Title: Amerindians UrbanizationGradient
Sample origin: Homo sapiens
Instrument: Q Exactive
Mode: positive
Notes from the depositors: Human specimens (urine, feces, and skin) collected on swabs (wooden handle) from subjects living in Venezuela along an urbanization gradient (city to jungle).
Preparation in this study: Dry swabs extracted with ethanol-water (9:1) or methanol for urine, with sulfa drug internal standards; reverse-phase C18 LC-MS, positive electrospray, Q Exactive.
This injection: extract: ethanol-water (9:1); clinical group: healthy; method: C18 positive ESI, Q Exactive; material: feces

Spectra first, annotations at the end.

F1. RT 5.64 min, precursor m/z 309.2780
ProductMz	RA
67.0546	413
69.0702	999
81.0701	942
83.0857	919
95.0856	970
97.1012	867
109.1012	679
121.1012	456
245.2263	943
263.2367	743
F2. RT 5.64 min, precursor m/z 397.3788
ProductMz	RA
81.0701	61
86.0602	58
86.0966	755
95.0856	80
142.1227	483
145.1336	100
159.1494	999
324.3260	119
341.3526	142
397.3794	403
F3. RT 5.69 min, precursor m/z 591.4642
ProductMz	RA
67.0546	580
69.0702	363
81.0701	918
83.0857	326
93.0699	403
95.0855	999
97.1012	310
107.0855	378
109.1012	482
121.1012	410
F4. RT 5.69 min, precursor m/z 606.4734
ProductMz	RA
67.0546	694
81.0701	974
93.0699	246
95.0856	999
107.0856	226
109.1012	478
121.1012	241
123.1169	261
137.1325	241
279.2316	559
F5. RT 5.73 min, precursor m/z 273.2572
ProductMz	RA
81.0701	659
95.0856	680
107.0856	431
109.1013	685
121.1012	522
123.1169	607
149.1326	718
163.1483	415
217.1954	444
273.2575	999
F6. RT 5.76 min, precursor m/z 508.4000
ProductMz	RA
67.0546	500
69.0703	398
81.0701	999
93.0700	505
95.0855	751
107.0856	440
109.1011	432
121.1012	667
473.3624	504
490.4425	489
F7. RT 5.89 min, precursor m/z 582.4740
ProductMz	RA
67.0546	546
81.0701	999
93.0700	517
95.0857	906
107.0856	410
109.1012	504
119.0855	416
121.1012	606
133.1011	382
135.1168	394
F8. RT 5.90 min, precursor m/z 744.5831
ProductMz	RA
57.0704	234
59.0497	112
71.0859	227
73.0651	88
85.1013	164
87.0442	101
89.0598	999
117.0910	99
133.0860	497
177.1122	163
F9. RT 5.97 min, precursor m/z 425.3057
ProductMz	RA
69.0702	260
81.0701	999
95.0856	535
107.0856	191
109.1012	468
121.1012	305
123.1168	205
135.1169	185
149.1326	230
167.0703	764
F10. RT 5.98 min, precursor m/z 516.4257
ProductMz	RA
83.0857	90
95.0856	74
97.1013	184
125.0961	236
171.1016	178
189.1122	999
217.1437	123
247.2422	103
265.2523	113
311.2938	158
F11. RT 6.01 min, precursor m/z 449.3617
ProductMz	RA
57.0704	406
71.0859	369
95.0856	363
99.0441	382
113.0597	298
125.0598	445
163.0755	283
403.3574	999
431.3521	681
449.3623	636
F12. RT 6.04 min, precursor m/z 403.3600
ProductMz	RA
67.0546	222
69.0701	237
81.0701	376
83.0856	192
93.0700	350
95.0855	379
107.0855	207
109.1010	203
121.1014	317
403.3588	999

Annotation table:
F1 (309.2780): Ion C20H37O2+, likely [M+H]+ of C20H36O2; structure open. Class: Fatty Acyls.
Peak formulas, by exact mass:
67.0546 C5H7+
69.0702 C5H9+
81.0701 C6H9+
83.0857 C6H11+
95.0856 C7H11+
97.1012 C7H13+
109.1012 C8H13+
245.2263 C18H29+ (loss of C2H8O2)
263.2367 C18H31O+ (loss of C2H6O)
F2 (397.3788): Ion C24H49N2O2+, likely [M+H]+ of C24H48N2O2; structure open.
Peak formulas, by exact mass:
81.0701 C6H9+
86.0602 C4H8NO+
86.0966 C5H12N+
95.0856 C7H11+
142.1227 C8H16NO+
145.1336 C7H17N2O+
159.1494 C8H19N2O+
324.3260 C21H42NO+ (loss of C3H7NO)
341.3526 C21H45N2O+ (loss of C3H4O)
397.3794 precursor
Ranked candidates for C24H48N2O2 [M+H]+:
CCCCCCCCCCCCCCCC(=O)NCCCCCNC(=O)CC (in silico): 0.13
other: 0.87
F3 (591.4642): Level 3: related to the [M+H]+ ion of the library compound, CC(=O)OC(C)(C)C1CCC(C)(C2CCC3(C)C2CCC2C4(C)CCC(O)C(C)(C)C4CCC23C)O1, with +C4H8O2 (+88.0524 Da). So [M+H]+ of C36H62O6. Treat the relationship as a lead only.
Peak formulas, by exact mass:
67.0546 C5H7+
69.0702 C5H9+
81.0701 C6H9+
83.0857 C6H11+
93.0699 C7H9+
95.0855 C7H11+
97.1012 C7H13+
107.0855 C8H11+
109.1012 C8H13+
F4 (606.4734): Formula only (level 4): C36H63NO6, [M+H]+.
Peak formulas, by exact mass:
67.0546 C5H7+
81.0701 C6H9+
93.0699 C7H9+
95.0856 C7H11+
107.0856 C8H11+
109.1012 C8H13+
123.1169 C9H15+
137.1325 C10H17+
279.2316 C18H31O2+
F5 (273.2572): The ion is C20H33+.
Peak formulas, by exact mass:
81.0701 C6H9+
95.0856 C7H11+
107.0856 C8H11+
109.1013 C8H13+
123.1169 C9H15+
149.1326 C11H17+
163.1483 C12H19+
217.1954 C16H25+ (loss of C4H8)
273.2575 precursor
F6 (508.4000): Ion C30H54NO5+, likely [M+NH4]+ of C30H50O5; structure open.
Peak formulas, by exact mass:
67.0546 C5H7+
69.0703 C5H9+
81.0701 C6H9+
93.0700 C7H9+
95.0855 C7H11+
107.0856 C8H11+
109.1011 C8H13+
473.3624 C30H49O4+ (loss of H2O + NH3)
F7 (582.4740): Ion C34H64NO6+, likely [M+NH4]+ of C34H60O6; structure open.
Peak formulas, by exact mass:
67.0546 C5H7+
81.0701 C6H9+
93.0700 C7H9+
95.0857 C7H11+
107.0856 C8H11+
109.1012 C8H13+
119.0855 C9H11+
F8 (744.5831): Ion C38H82NO12+, likely [M+NH4]+ of C38H78O12; structure open. Class: Organooxygen compounds.
Peak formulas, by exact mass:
57.0704 C4H9+
59.0497 C3H7O+
71.0859 C5H11+
73.0651 C4H9O+
85.1013 C6H13+
87.0442 C4H7O2+
89.0598 C4H9O2+
117.0910 C6H13O2+
177.1122 C8H17O4+
Ranked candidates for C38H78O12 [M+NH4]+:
CCCCCCCCCCCCCCCCOCCOCCOCCOCCOCCOCCOCCOCCOCCOCCOCCO: 0.44
other: 0.56
F9 (425.3057): Ion C28H41O3+, likely [M+H]+ of C28H40O3; structure open. Class: Prenol lipids.
Peak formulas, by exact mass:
69.0702 C5H9+
81.0701 C6H9+
95.0856 C7H11+
107.0856 C8H11+
109.1012 C8H13+
123.1168 C9H15+
149.1326 C11H17+
167.0703 C9H11O3+
Ranked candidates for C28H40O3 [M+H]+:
COC1=CC(=O)C(C)=C(CC=C(C)CCC=C(C)CCC=C(C)CCC=C(C)C)C1=O: 0.45
COC1=CC(=O)C(CC=C(C)CCC=C(C)CCC=C(C)CCC=C(C)C)=C(C)C1=O (in silico): 0.03
other: 0.52
F10 (516.4257): Ion C29H58NO6+, likely [M+NH4]+ of C29H54O6; structure open. Class: Fatty Acyls.
Peak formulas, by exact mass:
83.0857 C6H11+
95.0856 C7H11+
97.1013 C7H13+
125.0961 C8H13O+
171.1016 C9H15O3+
189.1122 C9H17O4+
217.1437 C11H21O4+
247.2422 C18H31+
265.2523 C18H33O+
311.2938 C20H39O2+
F11 (449.3617): The ion is C28H49O4+.
Peak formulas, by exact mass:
57.0704 C4H9+
71.0859 C5H11+
95.0856 C7H11+
99.0441 C5H7O2+
113.0597 C6H9O2+
125.0598 C7H9O2+
163.0755 C10H11O2+
403.3574 C27H47O2+ (loss of CH2O2)
431.3521 C28H47O3+ (loss of H2O)
449.3623 precursor
F12 (403.3600): The ion is C27H47O2+.
Peak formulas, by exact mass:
67.0546 C5H7+
69.0701 C5H9+
81.0701 C6H9+
83.0856 C6H11+
93.0700 C7H9+
95.0855 C7H11+
107.0855 C8H11+
109.1010 C8H13+
403.3588 precursor
